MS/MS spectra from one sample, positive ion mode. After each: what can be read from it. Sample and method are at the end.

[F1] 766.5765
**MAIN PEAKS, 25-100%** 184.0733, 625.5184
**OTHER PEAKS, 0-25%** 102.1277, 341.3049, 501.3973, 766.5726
The ion is C44H81NO7P+. Class: Glycerophospholipids. tR 7.4 min. Energy setting: 23.
Annotated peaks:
  m/z 102.1277 C6H16N+
  m/z 184.0733 C5H15NO4P+
  m/z 341.3049 C21H41O3+
  m/z 625.5184 C41H69O4+
  m/z 766.5726 C44H81NO7P+ (precursor)

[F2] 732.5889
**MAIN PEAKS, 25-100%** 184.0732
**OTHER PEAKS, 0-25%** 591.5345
[M+H]+ of PC O-33:1, C41H82NO7P. tR 7.6 min. Energy setting: 23.
Annotated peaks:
  m/z 184.0732 C5H15NO4P+
  m/z 591.5345 C38H71O4+

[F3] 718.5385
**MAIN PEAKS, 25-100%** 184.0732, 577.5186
The ion is C39H77NO8P+. Class: Glycerophospholipids. tR 7.4 min. Energy setting: 23.
Annotated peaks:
  m/z 184.0732 C5H15NO4P+
  m/z 577.5186 C37H69O4+

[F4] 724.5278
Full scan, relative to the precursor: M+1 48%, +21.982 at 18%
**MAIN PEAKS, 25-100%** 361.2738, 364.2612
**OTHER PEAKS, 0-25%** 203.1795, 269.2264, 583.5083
C41H75NO7P+; most likely C41H74NO7P as [M+H]+. No structure assigned. Class: Glycerophospholipids. tR 7.4 min. Energy setting: 23.
Annotated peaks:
  m/z 203.1795 C15H23+
  m/z 269.2264 C20H29+
  m/z 361.2738 C23H37O3+
  m/z 364.2612 C18H39NO4P+
  m/z 583.5083 C39H67O3+

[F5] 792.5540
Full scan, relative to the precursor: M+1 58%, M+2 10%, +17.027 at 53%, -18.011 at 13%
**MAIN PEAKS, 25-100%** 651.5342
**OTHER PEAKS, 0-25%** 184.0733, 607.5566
The ion is C45H79NO8P+. Class: Glycerophospholipids. tR 7.6 min. Energy setting: 23.
Annotated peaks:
  m/z 184.0733 C5H15NO4P+
  m/z 651.5342 C43H71O4+

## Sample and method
Species: Homo sapiens
MS platform: Thermo Orbitrap Exploris 240
Material: cultured fibroblast cells
Treatment: HCMV infection (TB40/E-GFP)
Time: 72 hours post infection
Strain: HFF-hTERT fibroblasts
This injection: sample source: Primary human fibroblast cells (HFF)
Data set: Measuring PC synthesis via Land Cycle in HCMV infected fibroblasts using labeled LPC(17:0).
